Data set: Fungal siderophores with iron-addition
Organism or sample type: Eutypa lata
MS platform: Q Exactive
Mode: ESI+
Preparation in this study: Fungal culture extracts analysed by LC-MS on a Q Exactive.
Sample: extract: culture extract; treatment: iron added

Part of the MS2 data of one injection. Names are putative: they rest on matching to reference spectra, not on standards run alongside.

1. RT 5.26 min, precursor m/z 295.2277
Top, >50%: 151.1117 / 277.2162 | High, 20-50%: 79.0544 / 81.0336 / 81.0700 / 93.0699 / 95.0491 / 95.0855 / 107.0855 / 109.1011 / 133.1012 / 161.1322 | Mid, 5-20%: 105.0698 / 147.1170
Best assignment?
The ion is C18H31O3+. Likely class: Fatty Acyls.
Fragment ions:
277.2162 C18H29O2+ loss of H2O
161.1322 C12H17+
151.1117 C10H15O+
147.1170 C11H15+
133.1012 C10H13+
109.1011 C8H13+
107.0855 C8H11+
105.0698 C8H9+
95.0855 C7H11+
95.0491 C6H7O+
93.0699 C7H9+
81.0700 C6H9+
81.0336 C5H5O+
79.0544 C6H7+

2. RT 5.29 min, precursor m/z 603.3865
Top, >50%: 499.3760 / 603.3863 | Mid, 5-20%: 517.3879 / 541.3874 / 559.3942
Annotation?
Unassigned.

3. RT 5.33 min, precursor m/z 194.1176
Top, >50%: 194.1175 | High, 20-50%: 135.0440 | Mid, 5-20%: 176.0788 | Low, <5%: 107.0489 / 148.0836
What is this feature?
The ion is C11H16NO2+.
Fragment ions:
194.1175 C11H16NO2+ (precursor)
135.0440 C8H7O2+ loss of C3H9N
107.0489 C7H7O+ loss of C4H9NO

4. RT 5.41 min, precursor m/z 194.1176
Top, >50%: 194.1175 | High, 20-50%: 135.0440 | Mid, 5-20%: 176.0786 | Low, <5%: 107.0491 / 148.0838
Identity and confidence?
The ion is C11H16NO2+.
Fragment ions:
194.1175 C11H16NO2+ (precursor)
135.0440 C8H7O2+ loss of C3H9N
107.0491 C7H7O+ loss of C4H9NO

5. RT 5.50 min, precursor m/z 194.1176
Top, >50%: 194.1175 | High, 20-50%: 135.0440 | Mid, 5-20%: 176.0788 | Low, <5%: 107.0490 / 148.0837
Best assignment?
The ion is C11H16NO2+.
Fragment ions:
194.1175 C11H16NO2+ (precursor)
135.0440 C8H7O2+ loss of C3H9N
107.0490 C7H7O+ loss of C4H9NO

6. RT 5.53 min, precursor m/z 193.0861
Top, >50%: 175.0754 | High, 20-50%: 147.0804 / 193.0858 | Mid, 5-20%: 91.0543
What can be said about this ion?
The ion is C11H13O3+.
Fragment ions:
193.0858 C11H13O3+ (precursor)
175.0754 C11H11O2+ loss of H2O
147.0804 C10H11O+ loss of CH2O2
91.0543 C7H7+

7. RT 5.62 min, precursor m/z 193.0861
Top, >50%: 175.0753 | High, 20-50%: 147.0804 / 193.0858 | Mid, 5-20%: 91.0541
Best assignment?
The ion is C11H13O3+.
Fragment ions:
193.0858 C11H13O3+ (precursor)
175.0753 C11H11O2+ loss of H2O
147.0804 C10H11O+ loss of CH2O2
91.0541 C7H7+

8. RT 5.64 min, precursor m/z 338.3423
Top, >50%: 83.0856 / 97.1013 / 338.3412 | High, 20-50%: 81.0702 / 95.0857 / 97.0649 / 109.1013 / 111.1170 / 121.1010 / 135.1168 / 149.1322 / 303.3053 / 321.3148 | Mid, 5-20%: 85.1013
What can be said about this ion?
The ion is C22H44NO+. Likely class: Fatty Acyls.
Fragment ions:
338.3412 C22H44NO+ (precursor)
321.3148 C22H41O+ loss of NH3
303.3053 C22H39+ loss of H2O + NH3
149.1322 C11H17+
135.1168 C10H15+
121.1010 C9H13+
111.1170 C8H15+
109.1013 C8H13+
97.1013 C7H13+
97.0649 C6H9O+
95.0857 C7H11+
85.1013 C6H13+
83.0856 C6H11+
81.0702 C6H9+

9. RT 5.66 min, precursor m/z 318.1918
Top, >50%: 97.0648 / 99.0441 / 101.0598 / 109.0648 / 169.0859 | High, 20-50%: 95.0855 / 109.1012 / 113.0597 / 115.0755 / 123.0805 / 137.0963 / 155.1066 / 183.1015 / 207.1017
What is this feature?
Likely formula C15H24O6 ([M+NH4]+, ion C15H28NO6+).
Fragment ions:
207.1017 C12H15O3+
183.1015 C10H15O3+
169.0859 C9H13O3+
155.1066 C9H15O2+
137.0963 C9H13O+
123.0805 C8H11O+
115.0755 C6H11O2+
113.0597 C6H9O2+
109.1012 C8H13+
109.0648 C7H9O+
101.0598 C5H9O2+
99.0441 C5H7O2+
97.0648 C6H9O+
95.0855 C7H11+

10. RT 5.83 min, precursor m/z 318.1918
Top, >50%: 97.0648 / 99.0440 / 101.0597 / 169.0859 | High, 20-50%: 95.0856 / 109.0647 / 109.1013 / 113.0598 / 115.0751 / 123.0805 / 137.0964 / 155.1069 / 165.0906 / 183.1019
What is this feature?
Likely formula C15H24O6 ([M+NH4]+, ion C15H28NO6+).
Fragment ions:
183.1019 C10H15O3+
169.0859 C9H13O3+
165.0906 C10H13O2+
155.1069 C9H15O2+
137.0964 C9H13O+
123.0805 C8H11O+
115.0751 C6H11O2+
113.0598 C6H9O2+
109.1013 C8H13+
109.0647 C7H9O+
101.0597 C5H9O2+
99.0440 C5H7O2+
97.0648 C6H9O+
95.0856 C7H11+

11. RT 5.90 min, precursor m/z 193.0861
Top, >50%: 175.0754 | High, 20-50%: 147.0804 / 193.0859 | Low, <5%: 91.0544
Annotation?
Likely formula C11H12O3 ([M+H]+, ion C11H13O3+).
Structure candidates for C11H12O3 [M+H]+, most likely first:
13% 5-Methylmellein, Cc1ccc(O)c2c1CC(C)OC2=O
13% 8-methoxy-3-methyl-3,4-dihydro-1H-2-benzopyran-1-one, COc1cccc2c1C(=O)OC(C)C2
5% 8-hydroxy-3,7-dimethyl-3,4-dihydroisochromen-1-one, Cc1ccc2c(c1O)C(=O)OC(C)C2
5% 8-hydroxy-3,6-dimethyl-3,4-dihydroisochromen-1-one, Cc1cc(O)c2c(c1)CC(C)OC2=O
64% none of these
Fragment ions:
193.0859 C11H13O3+ (precursor)
175.0754 C11H11O2+ loss of H2O
147.0804 C10H11O+ loss of CH2O2
91.0544 C7H7+

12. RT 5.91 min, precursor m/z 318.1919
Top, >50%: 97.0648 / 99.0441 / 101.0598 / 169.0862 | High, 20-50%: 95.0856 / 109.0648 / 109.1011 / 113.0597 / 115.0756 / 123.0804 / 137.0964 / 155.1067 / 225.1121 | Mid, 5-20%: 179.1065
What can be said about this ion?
Likely formula C15H24O6 ([M+NH4]+, ion C15H28NO6+).
Fragment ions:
225.1121 C12H17O4+ loss of C3H11NO2
169.0862 C9H13O3+
155.1067 C9H15O2+
137.0964 C9H13O+
123.0804 C8H11O+
115.0756 C6H11O2+
113.0597 C6H9O2+
109.1011 C8H13+
109.0648 C7H9O+
101.0598 C5H9O2+
99.0441 C5H7O2+
97.0648 C6H9O+
95.0856 C7H11+

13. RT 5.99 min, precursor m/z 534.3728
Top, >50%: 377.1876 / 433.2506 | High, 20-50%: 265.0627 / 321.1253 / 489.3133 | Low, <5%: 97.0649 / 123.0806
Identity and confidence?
Unknown.

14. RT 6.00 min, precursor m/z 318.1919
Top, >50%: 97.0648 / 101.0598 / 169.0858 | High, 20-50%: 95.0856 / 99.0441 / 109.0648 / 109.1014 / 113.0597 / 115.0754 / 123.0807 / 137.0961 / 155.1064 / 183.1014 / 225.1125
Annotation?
The ion is C15H28NO6+.
Fragment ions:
225.1125 C12H17O4+ loss of C3H11NO2
183.1014 C10H15O3+
169.0858 C9H13O3+
155.1064 C9H15O2+
137.0961 C9H13O+
123.0807 C8H11O+
115.0754 C6H11O2+
113.0597 C6H9O2+
109.1014 C8H13+
109.0648 C7H9O+
101.0598 C5H9O2+
99.0441 C5H7O2+
97.0648 C6H9O+
95.0856 C7H11+

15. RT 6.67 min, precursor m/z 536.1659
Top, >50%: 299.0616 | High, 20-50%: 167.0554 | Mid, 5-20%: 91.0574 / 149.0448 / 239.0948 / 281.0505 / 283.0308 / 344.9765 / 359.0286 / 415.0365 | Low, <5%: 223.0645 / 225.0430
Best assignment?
Unknown.

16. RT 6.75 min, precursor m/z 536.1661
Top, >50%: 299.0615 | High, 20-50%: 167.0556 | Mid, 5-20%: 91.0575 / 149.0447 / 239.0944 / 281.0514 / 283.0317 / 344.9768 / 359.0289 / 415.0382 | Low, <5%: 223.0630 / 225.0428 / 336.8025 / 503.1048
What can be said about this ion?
No confident match or formula.

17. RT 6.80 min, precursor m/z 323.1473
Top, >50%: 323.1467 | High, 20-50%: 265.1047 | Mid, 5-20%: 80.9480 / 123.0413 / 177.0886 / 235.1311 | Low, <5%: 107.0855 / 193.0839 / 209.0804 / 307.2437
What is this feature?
Likely formula C15H24O6 ([M+Na]+, ion C15H24NaO6+).
Fragment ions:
323.1467 C15H24NaO6+ (precursor)
265.1047 C12H18NaO5+ loss of C3H6O
235.1311 C12H20NaO3+ loss of C3H4O3
209.0804 C11H13O4+
193.0839 C9H14NaO3+
177.0886 C9H14NaO2+
123.0413 C5H8NaO2+
107.0855 C8H11+

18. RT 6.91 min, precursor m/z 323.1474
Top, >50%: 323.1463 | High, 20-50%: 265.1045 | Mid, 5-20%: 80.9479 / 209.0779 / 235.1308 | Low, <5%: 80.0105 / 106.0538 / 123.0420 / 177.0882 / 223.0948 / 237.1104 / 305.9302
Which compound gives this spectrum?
Likely formula C15H24O6 ([M+Na]+, ion C15H24NaO6+).
Fragment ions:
323.1463 C15H24NaO6+ (precursor)
265.1045 C12H18NaO5+ loss of C3H6O
237.1104 C11H18NaO4+ loss of C4H6O2
235.1308 C12H20NaO3+ loss of C3H4O3
223.0948 C10H16NaO4+
209.0779 C9H14NaO4+
177.0882 C9H14NaO2+
123.0420 C5H8NaO2+

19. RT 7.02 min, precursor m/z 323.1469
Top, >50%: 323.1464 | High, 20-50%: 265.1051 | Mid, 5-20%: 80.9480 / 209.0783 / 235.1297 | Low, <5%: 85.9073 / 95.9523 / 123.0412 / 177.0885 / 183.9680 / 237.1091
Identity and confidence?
Likely formula C15H24O6 ([M+Na]+, ion C15H24NaO6+).
Fragment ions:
323.1464 C15H24NaO6+ (precursor)
265.1051 C12H18NaO5+ loss of C3H6O
237.1091 C11H18NaO4+ loss of C4H6O2
235.1297 C12H20NaO3+ loss of C3H4O3
209.0783 C9H14NaO4+
177.0885 C9H14NaO2+
123.0412 C5H8NaO2+

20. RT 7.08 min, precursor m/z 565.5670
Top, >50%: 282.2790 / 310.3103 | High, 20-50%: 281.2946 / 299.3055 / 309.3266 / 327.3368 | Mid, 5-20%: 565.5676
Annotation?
Likely formula C36H72N2O2 ([M+H]+, ion C36H73N2O2+). Likely class: Fatty Acyls.
Structure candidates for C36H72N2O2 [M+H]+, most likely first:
55% N-[2-(hexadecanoylamino)ethyl]octadecanamide, CCCCCCCCCCCCCCCCCC(=O)NCCNC(=O)CCCCCCCCCCCCCCC
45% none of these
Fragment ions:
565.5676 C36H73N2O2+ (precursor)
327.3368 C20H43N2O+
310.3103 C20H40NO+
309.3266 C20H41N2+
299.3055 C18H39N2O+
282.2790 C18H36NO+
281.2946 C18H37N2+

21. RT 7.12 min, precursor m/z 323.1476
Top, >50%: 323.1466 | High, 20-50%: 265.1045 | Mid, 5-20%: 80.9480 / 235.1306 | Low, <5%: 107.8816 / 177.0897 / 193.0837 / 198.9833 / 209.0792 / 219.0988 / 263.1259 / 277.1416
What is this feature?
Likely formula C15H24O6 ([M+Na]+, ion C15H24NaO6+).
Fragment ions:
323.1466 C15H24NaO6+ (precursor)
277.1416 C14H22NaO4+ loss of CH2O2
265.1045 C12H18NaO5+ loss of C3H6O
263.1259 C13H20NaO4+ loss of C2H4O2
235.1306 C12H20NaO3+ loss of C3H4O3
219.0988 C11H16NaO3+
209.0792 C9H14NaO4+
193.0837 C9H14NaO3+

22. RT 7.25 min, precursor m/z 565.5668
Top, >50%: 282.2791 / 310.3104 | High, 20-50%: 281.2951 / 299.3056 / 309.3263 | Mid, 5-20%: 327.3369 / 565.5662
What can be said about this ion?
The ion is C36H73N2O2+. Likely class: Fatty Acyls.
Fragment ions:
565.5662 C36H73N2O2+ (precursor)
327.3369 C20H43N2O+
310.3104 C20H40NO+
309.3263 C20H41N2+
299.3056 C18H39N2O+
282.2791 C18H36NO+
281.2951 C18H37N2+

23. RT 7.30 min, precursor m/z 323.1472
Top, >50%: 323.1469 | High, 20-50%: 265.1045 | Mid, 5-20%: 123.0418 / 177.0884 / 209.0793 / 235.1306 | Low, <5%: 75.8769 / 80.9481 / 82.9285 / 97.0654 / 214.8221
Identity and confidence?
Likely formula C15H24O6 ([M+Na]+, ion C15H24NaO6+).
Fragment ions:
323.1469 C15H24NaO6+ (precursor)
265.1045 C12H18NaO5+ loss of C3H6O
235.1306 C12H20NaO3+ loss of C3H4O3
209.0793 C9H14NaO4+
177.0884 C9H14NaO2+
123.0418 C5H8NaO2+
97.0654 C6H9O+

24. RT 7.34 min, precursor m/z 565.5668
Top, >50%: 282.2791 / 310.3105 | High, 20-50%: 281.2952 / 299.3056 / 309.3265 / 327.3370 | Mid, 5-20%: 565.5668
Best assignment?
The ion is C36H73N2O2+. Likely class: Fatty Acyls.
Fragment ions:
565.5668 C36H73N2O2+ (precursor)
327.3370 C20H43N2O+
310.3105 C20H40NO+
309.3265 C20H41N2+
299.3056 C18H39N2O+
282.2791 C18H36NO+
281.2952 C18H37N2+

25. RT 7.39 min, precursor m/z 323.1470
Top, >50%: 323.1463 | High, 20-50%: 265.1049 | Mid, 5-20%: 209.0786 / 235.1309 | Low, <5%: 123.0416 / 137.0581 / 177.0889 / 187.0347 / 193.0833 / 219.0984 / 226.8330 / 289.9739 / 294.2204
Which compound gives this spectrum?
Likely formula C15H24O6 ([M+Na]+, ion C15H24NaO6+).
Fragment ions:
323.1463 C15H24NaO6+ (precursor)
265.1049 C12H18NaO5+ loss of C3H6O
235.1309 C12H20NaO3+ loss of C3H4O3
219.0984 C11H16NaO3+
209.0786 C9H14NaO4+
193.0833 C9H14NaO3+
177.0889 C9H14NaO2+
137.0581 C6H10NaO2+
123.0416 C5H8NaO2+

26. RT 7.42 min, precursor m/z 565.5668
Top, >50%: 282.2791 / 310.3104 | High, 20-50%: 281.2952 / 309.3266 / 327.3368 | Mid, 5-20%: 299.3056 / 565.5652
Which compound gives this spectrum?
The ion is C36H73N2O2+. Likely class: Fatty Acyls.
Fragment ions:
565.5652 C36H73N2O2+ (precursor)
327.3368 C20H43N2O+
310.3104 C20H40NO+
309.3266 C20H41N2+
299.3056 C18H39N2O+
282.2791 C18H36NO+
281.2952 C18H37N2+

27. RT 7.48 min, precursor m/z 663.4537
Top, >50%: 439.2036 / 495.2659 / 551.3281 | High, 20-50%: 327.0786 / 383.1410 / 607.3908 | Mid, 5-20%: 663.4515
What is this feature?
[M+H]+, C42H63O4P, CC(C)(C)c1ccc(OP(=O)(Oc2ccc(C(C)(C)C)cc2C(C)(C)C)Oc2ccc(C(C)(C)C)cc2C(C)(C)C)c(C(C)(C)C)c1, Tris(2,4-di-tert-butylphenyl)phosphate [level 2]. Compound class: Organic acids and derivatives > Organic phosphoric acids and derivatives.
Fragment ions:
663.4515 C42H64O4P+ (precursor)
607.3908 C38H56O4P+ loss of C4H8
551.3281 C34H48O4P+
495.2659 C30H40O4P+
439.2036 C26H32O4P+
383.1410 C22H24O4P+

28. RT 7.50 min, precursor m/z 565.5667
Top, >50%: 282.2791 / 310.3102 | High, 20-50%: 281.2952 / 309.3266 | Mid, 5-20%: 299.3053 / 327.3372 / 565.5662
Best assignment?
Likely formula C36H72N2O2 ([M+H]+, ion C36H73N2O2+). Likely class: Fatty Acyls.
Structure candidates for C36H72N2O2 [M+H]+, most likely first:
55% N-[2-(hexadecanoylamino)ethyl]octadecanamide, CCCCCCCCCCCCCCCCCC(=O)NCCNC(=O)CCCCCCCCCCCCCCC
45% none of these
Fragment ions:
565.5662 C36H73N2O2+ (precursor)
327.3372 C20H43N2O+
310.3102 C20H40NO+
309.3266 C20H41N2+
299.3053 C18H39N2O+
282.2791 C18H36NO+
281.2952 C18H37N2+

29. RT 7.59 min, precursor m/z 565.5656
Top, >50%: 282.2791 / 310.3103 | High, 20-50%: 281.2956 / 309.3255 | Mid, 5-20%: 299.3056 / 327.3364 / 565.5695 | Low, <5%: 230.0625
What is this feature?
Likely formula C36H72N2O2 ([M+H]+, ion C36H73N2O2+). Likely class: Fatty Acyls.
Structure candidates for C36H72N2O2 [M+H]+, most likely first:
55% N-[2-(hexadecanoylamino)ethyl]octadecanamide, CCCCCCCCCCCCCCCCCC(=O)NCCNC(=O)CCCCCCCCCCCCCCC
45% none of these
Fragment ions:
565.5695 C36H73N2O2+ (precursor)
327.3364 C20H43N2O+
310.3103 C20H40NO+
309.3255 C20H41N2+
299.3056 C18H39N2O+
282.2791 C18H36NO+
281.2956 C18H37N2+

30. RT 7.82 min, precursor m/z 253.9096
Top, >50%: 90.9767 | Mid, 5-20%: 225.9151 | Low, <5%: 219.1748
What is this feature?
Unassigned.
